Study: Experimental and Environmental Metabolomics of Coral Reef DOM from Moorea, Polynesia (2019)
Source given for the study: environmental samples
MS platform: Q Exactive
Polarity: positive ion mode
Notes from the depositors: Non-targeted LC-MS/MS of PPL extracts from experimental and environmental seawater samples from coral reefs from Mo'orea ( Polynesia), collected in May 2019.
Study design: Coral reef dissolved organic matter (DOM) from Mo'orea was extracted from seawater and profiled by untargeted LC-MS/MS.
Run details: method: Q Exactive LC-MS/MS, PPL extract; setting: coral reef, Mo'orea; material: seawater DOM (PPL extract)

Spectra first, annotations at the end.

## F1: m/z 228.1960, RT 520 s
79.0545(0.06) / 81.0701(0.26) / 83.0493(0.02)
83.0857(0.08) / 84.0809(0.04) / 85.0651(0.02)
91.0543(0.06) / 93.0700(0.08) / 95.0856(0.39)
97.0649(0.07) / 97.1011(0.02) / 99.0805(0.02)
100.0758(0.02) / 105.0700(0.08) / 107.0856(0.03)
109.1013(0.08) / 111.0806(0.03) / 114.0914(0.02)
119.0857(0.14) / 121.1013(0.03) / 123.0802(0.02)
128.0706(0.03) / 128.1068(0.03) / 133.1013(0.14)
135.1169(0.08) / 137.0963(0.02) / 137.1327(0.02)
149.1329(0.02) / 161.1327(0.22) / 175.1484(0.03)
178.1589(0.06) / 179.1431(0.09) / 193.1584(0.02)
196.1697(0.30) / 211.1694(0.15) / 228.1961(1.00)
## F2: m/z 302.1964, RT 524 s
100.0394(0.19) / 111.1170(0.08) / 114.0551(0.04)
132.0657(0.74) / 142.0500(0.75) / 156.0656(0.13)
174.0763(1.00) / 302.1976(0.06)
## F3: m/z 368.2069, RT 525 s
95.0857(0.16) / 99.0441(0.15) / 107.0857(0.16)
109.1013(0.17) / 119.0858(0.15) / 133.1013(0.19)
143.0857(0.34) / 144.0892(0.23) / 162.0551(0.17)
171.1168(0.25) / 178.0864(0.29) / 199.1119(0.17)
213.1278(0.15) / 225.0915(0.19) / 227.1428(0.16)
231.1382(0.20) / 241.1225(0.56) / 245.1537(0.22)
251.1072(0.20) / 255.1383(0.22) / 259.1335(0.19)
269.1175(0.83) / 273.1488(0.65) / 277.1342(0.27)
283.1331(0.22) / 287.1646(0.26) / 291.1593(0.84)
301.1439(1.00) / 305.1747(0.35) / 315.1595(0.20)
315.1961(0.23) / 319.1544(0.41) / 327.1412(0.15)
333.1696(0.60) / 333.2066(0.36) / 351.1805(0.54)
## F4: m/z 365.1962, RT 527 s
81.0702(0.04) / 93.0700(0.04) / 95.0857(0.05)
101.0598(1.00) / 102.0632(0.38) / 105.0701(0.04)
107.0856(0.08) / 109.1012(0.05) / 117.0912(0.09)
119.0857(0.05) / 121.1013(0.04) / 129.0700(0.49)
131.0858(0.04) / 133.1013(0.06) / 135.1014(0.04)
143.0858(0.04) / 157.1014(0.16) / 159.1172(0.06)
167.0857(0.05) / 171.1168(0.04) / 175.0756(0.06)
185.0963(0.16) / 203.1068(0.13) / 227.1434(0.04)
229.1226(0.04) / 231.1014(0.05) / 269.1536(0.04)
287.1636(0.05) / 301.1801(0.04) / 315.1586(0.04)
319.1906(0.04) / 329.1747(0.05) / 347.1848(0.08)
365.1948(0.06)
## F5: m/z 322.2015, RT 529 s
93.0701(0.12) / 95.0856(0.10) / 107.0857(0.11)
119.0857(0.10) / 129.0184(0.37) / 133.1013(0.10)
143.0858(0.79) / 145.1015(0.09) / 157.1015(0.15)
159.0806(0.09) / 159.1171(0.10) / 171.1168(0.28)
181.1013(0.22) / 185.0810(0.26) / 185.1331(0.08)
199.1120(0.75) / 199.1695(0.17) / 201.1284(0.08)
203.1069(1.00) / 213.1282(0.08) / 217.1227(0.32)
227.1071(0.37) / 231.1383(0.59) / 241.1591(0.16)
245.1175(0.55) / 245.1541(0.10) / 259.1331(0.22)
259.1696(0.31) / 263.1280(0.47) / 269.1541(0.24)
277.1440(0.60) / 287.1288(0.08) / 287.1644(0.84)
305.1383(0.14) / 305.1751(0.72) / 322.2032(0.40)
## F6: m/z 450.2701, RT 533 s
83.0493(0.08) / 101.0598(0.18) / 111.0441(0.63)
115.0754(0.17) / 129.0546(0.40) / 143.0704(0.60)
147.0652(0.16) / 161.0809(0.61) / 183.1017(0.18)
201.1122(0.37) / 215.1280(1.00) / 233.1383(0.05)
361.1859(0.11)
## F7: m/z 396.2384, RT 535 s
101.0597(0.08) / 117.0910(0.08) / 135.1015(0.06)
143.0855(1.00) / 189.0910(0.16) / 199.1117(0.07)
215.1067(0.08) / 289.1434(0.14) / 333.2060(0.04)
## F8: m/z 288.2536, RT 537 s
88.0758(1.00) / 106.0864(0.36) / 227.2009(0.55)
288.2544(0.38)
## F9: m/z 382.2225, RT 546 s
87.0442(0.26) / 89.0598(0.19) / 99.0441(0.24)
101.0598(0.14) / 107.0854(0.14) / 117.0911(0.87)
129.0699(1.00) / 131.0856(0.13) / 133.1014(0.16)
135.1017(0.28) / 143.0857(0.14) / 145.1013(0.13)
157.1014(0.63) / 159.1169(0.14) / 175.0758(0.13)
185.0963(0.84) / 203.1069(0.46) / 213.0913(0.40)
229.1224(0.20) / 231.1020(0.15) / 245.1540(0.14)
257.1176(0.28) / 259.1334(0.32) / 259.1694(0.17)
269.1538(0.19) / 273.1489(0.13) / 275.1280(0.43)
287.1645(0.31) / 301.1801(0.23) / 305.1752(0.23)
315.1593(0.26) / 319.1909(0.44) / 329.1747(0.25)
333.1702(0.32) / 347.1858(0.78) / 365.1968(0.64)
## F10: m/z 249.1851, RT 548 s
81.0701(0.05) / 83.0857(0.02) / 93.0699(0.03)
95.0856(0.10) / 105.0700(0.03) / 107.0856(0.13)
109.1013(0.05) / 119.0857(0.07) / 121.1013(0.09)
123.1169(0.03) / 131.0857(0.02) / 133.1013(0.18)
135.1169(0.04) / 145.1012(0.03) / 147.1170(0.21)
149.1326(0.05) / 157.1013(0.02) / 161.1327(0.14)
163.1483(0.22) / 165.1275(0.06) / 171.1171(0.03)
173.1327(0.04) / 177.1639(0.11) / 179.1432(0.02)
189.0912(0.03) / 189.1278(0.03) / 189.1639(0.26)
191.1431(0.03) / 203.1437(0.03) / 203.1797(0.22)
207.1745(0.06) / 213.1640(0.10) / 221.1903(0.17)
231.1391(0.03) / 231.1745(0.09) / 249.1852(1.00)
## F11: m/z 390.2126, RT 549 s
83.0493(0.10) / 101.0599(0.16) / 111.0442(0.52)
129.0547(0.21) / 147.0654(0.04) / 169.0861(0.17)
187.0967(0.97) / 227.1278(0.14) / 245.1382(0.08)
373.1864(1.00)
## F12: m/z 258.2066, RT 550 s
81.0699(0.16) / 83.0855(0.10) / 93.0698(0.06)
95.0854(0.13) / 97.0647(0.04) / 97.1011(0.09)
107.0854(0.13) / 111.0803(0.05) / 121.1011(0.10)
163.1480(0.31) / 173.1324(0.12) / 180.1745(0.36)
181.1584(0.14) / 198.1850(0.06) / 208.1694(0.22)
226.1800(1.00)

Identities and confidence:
F1 (228.1960): Ion C13H26NO2+, likely [M+H]+ of C13H25NO2; structure open. (p = 0.89)
F2 (302.1964): Assigned ions: 174.0763 C7H12NO4+, 142.0500 C6H8NO3+, 132.0657 C5H10NO3+, 100.0394 C4H6NO2+. Composition C15H28NO5+; not identified further. (p = 0.99)
F3 (368.2069): Composition C19H30NO6+; not identified further.
F4 (365.1962): Assigned ions: 157.1014 C12H13+, 129.0700 C10H9+, 101.0598 C5H9O2+. Ion C20H29O6+, likely [M+H]+ of C20H28O6; structure open. (p = 0.92)
F5 (322.2015): Ion C18H28NO4+, likely [M+NH4]+ of C18H24O4; structure open.
F6 (450.2701): Peaks explained: 215.1280 C11H19O4+, 161.0809 C7H13O4+, 143.0704 C7H11O3+, 111.0441 C6H7O2+. Ion C21H40NO9+, likely [M+NH4]+ of C21H36O9; structure open. (p = 0.98)
F7 (396.2384): Ion C21H34NO6+, likely [M+NH4]+ of C21H30O6; structure open. (p = 0.95)
F8 (288.2536): Fragment formulas: 227.2009 C14H27O2+, 106.0864 C4H12NO2+, 88.0758 C4H10NO+. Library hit: Lauryl diethanolamide; C16H33NO3; [M+H]+; CCCCCCCCCCCC(=O)N(CCO)CCO. The spectrum does not place double bonds or branches. Class: Lipids and lipid-like molecules / Fatty Acyls.
F9 (382.2225): Peaks explained: 129.0699 C10H9+, 117.0911 C6H13O2+. Ion C20H32NO6+, likely [M+NH4]+ of C20H28O6; structure open. (p = 0.91)
F10 (249.1851): Composition C16H25O2+; not identified further.
F11 (390.2126): Fragments: 373.1864 C18H29O8+, 187.0967 C9H15O4+, 169.0861 C9H13O3+, 129.0547 C6H9O3+, 111.0442 C6H7O2+, 101.0599 C5H9O2+. Composition C18H32NO8+; not identified further. Class: Carboxylic acids and derivatives. (p = 1.00)
F12 (258.2066): Composition C14H28NO3+; not identified further. Class: Fatty Acyls.
